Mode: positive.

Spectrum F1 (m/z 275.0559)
219.064, 100.0 [C12H11O4+]
275.054, 62.0 [C14H11O6+ precursor]
247.061, 45.3 [C13H11O5+]
257.045, 43.6 [C14H9O5+]
191.070, 41.4 [C11H11O3+]
231.064, 38.2 [C13H11O4+]
229.048, 21.8 [C13H9O4+]
201.054, 19.8 [C12H9O3+]
213.054, 19.3 [C13H9O3+]
173.060, 17.9 [C11H9O2+]
175.077, 16.3 [C11H11O2+]
69.035, 14.7 [C4H5O+]
163.076, 14.4
203.070, 12.0 [C12H11O3+]
43.018, 8.4 [C2H3O+]
135.044, 7.4 [C8H7O2+]
135.081, 7.2
40.960, 5.9
Annotation: Likely formula C14H10O6 ([M+H]+, ion C14H11O6+). Retention 99 s.
Ranked candidates for C14H10O6 [M+H]+: 0.06 3,4,8,9-tetrahydroxy-1-methylbenzo[c]chromen-6-one, Cc1cc(O)c(O)c2oc(=O)c3cc(O)c(O)cc3c12; 0.04 3,4,9,10-tetrahydroxy-8-methylbenzo[c]chromen-6-one, Cc1cc2c(=O)oc3c(O)c(O)ccc3c2c(O)c1O; 0.04 1,2,3-trihydroxy-6-methoxyxanthen-9-one, COc1ccc2c(=O)c3c(O)c(O)c(O)cc3oc2c1; 0.86 none of these

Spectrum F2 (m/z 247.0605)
191.072, 100.0 [C11H11O3+]
219.064, 95.9 [C12H11O4+]
177.054, 24.0 [C10H9O3+]
175.077, 23.4 [C11H11O2+]
247.059, 20.9 [C13H11O5+ precursor]
229.049, 16.5 [C13H9O4+]
55.017, 7.9 [C3H3O+]
165.018, 7.8 [C8H5O4+]
163.075, 7.6 [C10H11O2+]
136.931, 7.1
55.053, 5.9
123.045, 5.7 [C7H7O2+]
162.018, 5.6
145.064, 5.3 [C10H9O+]
98.984, 4.0
119.083, 1.8
Annotation: Likely formula C13H10O5 ([M+H]+, ion C13H11O5+). Retention 107 s.
Ranked candidates for C13H10O5 [M+H]+: 0.15 6,7-dihydroxy-3,8-dimethylpyrano[4,3-b][1]benzofuran-1-one, Cc1cc2oc3c(O)c(O)c(C)cc3c2c(=O)o1; 0.06 7,8-dihydroxy-3,9-dimethylpyrano[4,3-b][1]benzofuran-1-one, Cc1cc2oc3cc(O)c(O)c(C)c3c2c(=O)o1; 0.05 8,9-dihydroxy-3,7-dimethylpyrano[4,3-b][1]benzofuran-1-one, Cc1cc2oc3cc(C)c(O)c(O)c3c2c(=O)o1; 0.04 Citromycin, Cc1cc(=O)c2c(o1)-c1cc(O)c(O)cc1OC2; 0.04 CC=Cc1cc2cc(C=O)c(O)c(O)c2c(=O)o1 (in silico); 0.66 none of these

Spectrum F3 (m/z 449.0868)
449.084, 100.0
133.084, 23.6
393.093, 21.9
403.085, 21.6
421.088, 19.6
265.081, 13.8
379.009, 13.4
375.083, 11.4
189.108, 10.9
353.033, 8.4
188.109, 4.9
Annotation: Not annotated. Retention 125 s.

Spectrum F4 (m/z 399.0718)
381.060, 100.0 [C20H13O8+]
399.072, 37.7 [C20H15O9+ precursor]
315.050, 29.3 [C16H11O7+]
357.059, 28.8 [C18H13O8+]
287.054, 22.5 [C15H11O6+]
353.066, 13.3 [C19H13O7+]
325.069, 11.4 [C18H13O6+]
329.065, 11.3 [C17H13O7+]
371.075, 11.0 [C19H15O8+]
219.028, 10.0 [C11H7O5+]
191.033, 8.6 [C10H7O4+]
311.057, 6.9 [C17H11O6+]
341.026, 6.7 [C17H9O8+]
355.082, 5.9 [C19H15O7+]
283.058, 5.6 [C16H11O5+]
127.053, 5.0 [C10H7+]
343.078, 4.9 [C18H15O7+]
297.037, 3.5
Annotation: Likely formula C20H14O9 ([M+H]+, ion C20H15O9+). Retention 95 s.

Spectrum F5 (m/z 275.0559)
219.065, 100.0 [C12H11O4+]
275.055, 93.1 [C14H11O6+ precursor]
247.060, 74.3 [C13H11O5+]
257.045, 64.7 [C14H9O5+]
191.071, 62.5 [C11H11O3+]
229.049, 45.8 [C13H9O4+]
231.066, 36.8 [C13H11O4+]
201.054, 13.7 [C12H9O3+]
69.033, 10.5 [C4H5O+]
173.060, 10.1 [C11H9O2+]
175.076, 9.9 [C11H11O2+]
203.070, 8.0 [C12H11O3+]
213.056, 6.9 [C13H9O3+]
205.049, 6.9 [C11H9O4+]
193.051, 6.1 [C10H9O4+]
165.018, 4.8 [C8H5O4+]
163.075, 4.7
189.018, 4.6
Annotation: Likely formula C14H10O6 ([M+H]+, ion C14H11O6+). Retention 93 s.
Ranked candidates for C14H10O6 [M+H]+: 0.06 3,4,8,9-tetrahydroxy-1-methylbenzo[c]chromen-6-one, Cc1cc(O)c(O)c2oc(=O)c3cc(O)c(O)cc3c12; 0.04 3,4,9,10-tetrahydroxy-8-methylbenzo[c]chromen-6-one, Cc1cc2c(=O)oc3c(O)c(O)ccc3c2c(O)c1O; 0.04 1,2,3-trihydroxy-6-methoxyxanthen-9-one, COc1ccc2c(=O)c3c(O)c(O)c(O)cc3oc2c1; 0.86 none of these

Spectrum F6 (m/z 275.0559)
219.065, 100.0 [C12H11O4+]
247.059, 77.6 [C13H11O5+]
275.054, 58.1 [C14H11O6+ precursor]
229.049, 51.7 [C13H9O4+]
257.045, 50.8 [C14H9O5+]
191.072, 46.8 [C11H11O3+]
231.066, 34.3 [C13H11O4+]
69.032, 31.8 [C4H5O+]
163.075, 17.2
201.054, 15.5 [C12H9O3+]
43.036, 8.4
168.984, 7.0
91.055, 6.6 [C7H7+]
173.061, 6.3 [C11H9O2+]
205.044, 5.8
213.056, 4.3 [C13H9O3+]
145.067, 3.4
67.053, 3.2
Annotation: Likely formula C14H10O6 ([M+H]+, ion C14H11O6+). Retention 101 s.
Ranked candidates for C14H10O6 [M+H]+: 0.06 3,4,8,9-tetrahydroxy-1-methylbenzo[c]chromen-6-one, Cc1cc(O)c(O)c2oc(=O)c3cc(O)c(O)cc3c12; 0.04 3,4,9,10-tetrahydroxy-8-methylbenzo[c]chromen-6-one, Cc1cc2c(=O)oc3c(O)c(O)ccc3c2c(O)c1O; 0.04 1,2,3-trihydroxy-6-methoxyxanthen-9-one, COc1ccc2c(=O)c3c(O)c(O)c(O)cc3oc2c1; 0.86 none of these

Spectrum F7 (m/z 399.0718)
381.061, 100.0 [C20H13O8+]
357.061, 85.4 [C18H13O8+]
191.034, 49.0 [C10H7O4+]
287.054, 45.8 [C15H11O6+]
315.051, 38.1 [C16H11O7+]
353.066, 33.7 [C19H13O7+]
341.026, 32.1 [C17H9O8+]
399.072, 30.0 [C20H15O9+ precursor]
85.030, 29.2
269.046, 20.4 [C15H9O5+]
219.030, 18.2 [C11H7O5+]
213.041, 16.6 [C9H9O6+]
371.078, 15.8 [C19H15O8+]
329.069, 15.3
313.000, 13.5
288.984, 12.2
361.059, 10.4
312.059, 8.8
Annotation: Likely formula C20H14O9 ([M+H]+, ion C20H15O9+). Retention 98 s.

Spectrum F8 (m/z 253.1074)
235.098, 100.0 [C13H15O4+]
253.106, 48.7 [C13H17O5+ precursor]
193.086, 25.8 [C11H13O3+]
191.072, 10.4 [C11H11O3+]
205.085, 10.1 [C12H13O3+]
233.081, 5.5
149.097, 5.4 [C10H13O+]
163.075, 4.5 [C10H11O2+]
165.091, 4.4 [C10H13O2+]
236.101, 3.8
130.077, 3.7
223.098, 2.9
86.098, 2.8
191.167, 1.0
Annotation: Likely formula C13H16O5 ([M+H]+, ion C13H17O5+). Retention 126 s.

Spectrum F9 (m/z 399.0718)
381.059, 100.0 [C20H13O8+]
287.055, 79.8 [C15H11O6+]
353.065, 71.7 [C19H13O7+]
269.044, 43.1 [C15H9O5+]
339.050, 41.7 [C18H11O7+]
313.037, 39.8 [C16H9O7+]
157.063, 34.5 [C11H9O+]
297.077, 34.0 [C17H13O5+]
249.088, 30.2 [C17H13O2+]
43.018, 27.7 [C2H3O+]
219.029, 23.6 [C11H7O5+]
177.022, 23.4
325.069, 22.6 [C18H13O6+]
283.060, 21.9 [C16H11O5+]
57.071, 21.5
297.036, 21.5 [C16H9O6+]
329.063, 20.4 [C17H13O7+]
311.053, 19.1 [C17H11O6+]
Annotation: Likely formula C20H14O9 ([M+H]+, ion C20H15O9+). Retention 98 s.

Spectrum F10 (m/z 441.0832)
441.081, 100.0 [C22H17O10+ precursor]
423.069, 79.1 [C22H15O9+]
371.077, 71.4 [C19H15O8+]
399.070, 53.8 [C20H15O9+]
357.058, 48.2 [C18H13O8+]
381.062, 47.8 [C20H13O8+]
395.077, 40.9 [C21H15O8+]
353.066, 38.0 [C19H13O7+]
315.052, 37.5 [C16H11O7+]
341.026, 33.3 [C17H9O8+]
413.088, 25.6 [C21H17O9+]
127.039, 25.2 [C6H7O3+]
329.063, 25.0 [C17H13O7+]
287.055, 22.3 [C15H11O6+]
369.094, 14.0 [C20H17O7+]
327.088, 13.7 [C18H15O6+]
295.061, 11.3 [C17H11O5+]
365.025, 11.1
Annotation: Likely formula C22H16O10 ([M+H]+, ion C22H17O10+). Retention 93 s.

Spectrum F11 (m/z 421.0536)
421.052, 100.0 [C20H14NaO9+ precursor]
393.055, 21.5 [C19H14NaO8+]
194.874, 11.1
337.034, 9.5
342.930, 9.4
363.019, 5.0
Annotation: Likely formula C20H14O9 ([M+Na]+, ion C20H14NaO9+). Another ion of the same compound would help confirm this. Retention 98 s.

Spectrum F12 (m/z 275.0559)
257.045, 100.0 [C14H9O5+]
275.055, 99.1 [C14H11O6+ precursor]
219.065, 93.8 [C12H11O4+]
247.061, 49.6 [C13H11O5+]
191.071, 45.2 [C11H11O3+]
231.066, 41.6 [C13H11O4+]
201.055, 15.9 [C12H9O3+]
229.049, 15.8 [C13H9O4+]
69.034, 12.5 [C4H5O+]
173.060, 11.5 [C11H9O2+]
203.073, 9.6
205.014, 8.0
117.070, 7.3
175.077, 7.2 [C11H11O2+]
191.029, 7.2
189.020, 6.1
89.041, 4.7
163.075, 4.2
Annotation: Likely formula C14H10O6 ([M+H]+, ion C14H11O6+). Retention 95 s.
Ranked candidates for C14H10O6 [M+H]+: 0.06 3,4,8,9-tetrahydroxy-1-methylbenzo[c]chromen-6-one, Cc1cc(O)c(O)c2oc(=O)c3cc(O)c(O)cc3c12; 0.04 3,4,9,10-tetrahydroxy-8-methylbenzo[c]chromen-6-one, Cc1cc2c(=O)oc3c(O)c(O)ccc3c2c(O)c1O; 0.04 1,2,3-trihydroxy-6-methoxyxanthen-9-one, COc1ccc2c(=O)c3c(O)c(O)c(O)cc3oc2c1; 0.86 none of these

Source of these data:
Species: Penicillium phoeniceum
Mass spectrometer: 6545 Q-TOF LC/MS
Preparation in this study: Cultures grown 11 days at 25 C, extracted with methanol or diluted in acetonitrile, analysed by LC-MS on an Agilent 6545 Q-TOF.
Extract: diluted in acetonitrile
Strain: CBS 249.31
Medium: CY90
Genotype: wild type
Time: 11 days
Study: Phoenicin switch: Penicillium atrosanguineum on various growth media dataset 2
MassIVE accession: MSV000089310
